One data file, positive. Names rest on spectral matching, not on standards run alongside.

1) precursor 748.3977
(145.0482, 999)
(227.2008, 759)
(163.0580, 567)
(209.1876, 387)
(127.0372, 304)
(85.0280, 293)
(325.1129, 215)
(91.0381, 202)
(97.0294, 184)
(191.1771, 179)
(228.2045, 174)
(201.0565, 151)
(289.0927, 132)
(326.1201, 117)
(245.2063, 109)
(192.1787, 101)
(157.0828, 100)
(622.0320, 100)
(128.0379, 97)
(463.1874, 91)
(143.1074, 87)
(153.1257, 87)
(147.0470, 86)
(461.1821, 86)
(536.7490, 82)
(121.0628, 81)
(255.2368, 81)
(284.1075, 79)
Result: Likely formula C32H58O18 ([M+NH4]+, ion C32H62NO18+). (p = 0.93). It comes off at 6.0 min.
Peaks: 85.0280: C4H5O2+; 91.0381: C3H7O3+; 97.0294: C5H5O2+; 143.1074: C8H15O2+; 145.0482: C6H9O4+; 227.2008: C14H27O2+; 284.1075: C20H14NO+; 289.0927: C12H17O8+; 325.1129: C12H21O10+; 461.1821: C17H33O14+

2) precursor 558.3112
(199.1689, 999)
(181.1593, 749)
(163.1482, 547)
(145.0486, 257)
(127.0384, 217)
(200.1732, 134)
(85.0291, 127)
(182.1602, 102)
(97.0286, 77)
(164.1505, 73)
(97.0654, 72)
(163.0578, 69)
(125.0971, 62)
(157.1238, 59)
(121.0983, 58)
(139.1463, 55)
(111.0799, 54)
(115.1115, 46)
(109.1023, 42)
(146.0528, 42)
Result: Likely formula C24H44O13 ([M+NH4]+, ion C24H48NO13+). (p = 0.94). It comes off at 5.7 min.
Peaks: 85.0291: C4H5O2+; 97.0286: C5H5O2+; 97.0654: C6H9O+; 109.1023: C8H13+; 111.0799: C7H11O+; 115.1115: C7H15O+; 125.0971: C8H13O+; 127.0384: C6H7O3+; 145.0486: C6H9O4+; 163.1482: C12H19+; 181.1593: C12H21O+; 199.1689: C12H23O2+

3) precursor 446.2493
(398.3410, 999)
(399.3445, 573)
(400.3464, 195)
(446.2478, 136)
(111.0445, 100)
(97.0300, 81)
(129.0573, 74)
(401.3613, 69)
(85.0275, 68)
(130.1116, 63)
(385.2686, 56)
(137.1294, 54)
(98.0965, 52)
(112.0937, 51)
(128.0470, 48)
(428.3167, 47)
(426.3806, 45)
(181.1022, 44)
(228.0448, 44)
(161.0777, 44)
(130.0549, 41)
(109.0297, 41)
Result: Not annotated. It comes off at 6.0 min.

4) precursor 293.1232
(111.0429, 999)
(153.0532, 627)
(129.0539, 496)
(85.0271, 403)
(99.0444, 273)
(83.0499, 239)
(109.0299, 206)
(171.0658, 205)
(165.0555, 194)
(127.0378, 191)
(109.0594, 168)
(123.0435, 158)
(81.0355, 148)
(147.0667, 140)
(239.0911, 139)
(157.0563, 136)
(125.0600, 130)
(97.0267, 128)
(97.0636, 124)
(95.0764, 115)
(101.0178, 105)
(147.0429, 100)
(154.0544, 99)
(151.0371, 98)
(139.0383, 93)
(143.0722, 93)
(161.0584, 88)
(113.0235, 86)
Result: Ion formula C12H21O8+; adduct and structure open. (p = 1.00). It comes off at 5.9 min.
Peaks: 83.0499: C5H7O+; 85.0271: C4H5O2+; 97.0636: C6H9O+; 99.0444: C5H7O2+; 111.0429: C6H7O2+; 113.0235: C5H5O3+; 123.0435: C7H7O2+; 125.0600: C7H9O2+; 127.0378: C6H7O3+; 129.0539: C6H9O3+; 139.0383: C7H7O3+; 147.0429: C9H7O2+; 153.0532: C8H9O3+; 161.0584: C10H9O2+; 165.0555: C9H9O3+; 171.0658: C8H11O4+; 239.0911: C12H15O5+ loss of 3 H2O

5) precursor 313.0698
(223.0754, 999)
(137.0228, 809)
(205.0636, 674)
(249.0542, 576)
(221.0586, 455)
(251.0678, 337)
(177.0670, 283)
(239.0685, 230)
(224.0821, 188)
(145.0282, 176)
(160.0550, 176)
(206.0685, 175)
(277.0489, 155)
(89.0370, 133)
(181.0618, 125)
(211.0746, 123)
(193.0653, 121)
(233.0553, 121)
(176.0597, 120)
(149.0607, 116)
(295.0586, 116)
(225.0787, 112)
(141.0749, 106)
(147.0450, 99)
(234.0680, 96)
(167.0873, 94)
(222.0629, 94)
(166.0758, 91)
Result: Level 3: C17H12O6 | [M+H]+ | 4-(3,4-dihydroxyphenyl)-6,7-dihydroxynaphthalene-2-carboxylic acid or isomer | Oc1cc(-c2cc(C(=O)O)cc3cc(O)c(O)cc23)ccc1O. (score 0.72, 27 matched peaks). It comes off at 6.3 min.
Peaks: 193.0653: C14H9O+; 205.0636: C15H9O+; 211.0746: C14H11O2+; 221.0586: C15H9O2+ loss of C2H4O4; 223.0754: C15H11O2+ loss of C2H2O4; 239.0685: C15H11O3+ loss of C2H2O3; 249.0542: C16H9O3+ loss of CH2O2 + H2O; 277.0489: C17H9O4+ loss of 2 H2O; 295.0586: C17H11O5+ loss of H2O

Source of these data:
Sample origin: Solanum tuberosum
Instrument: maXis Impact
Method: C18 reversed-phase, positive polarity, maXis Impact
Flesh color: Purple
Treatment: Fries
Strain: All Blue
Material: potato tuber
Dataset: Potato Metabolites - C18-LC-MS/MS - Positive Polarity
MassIVE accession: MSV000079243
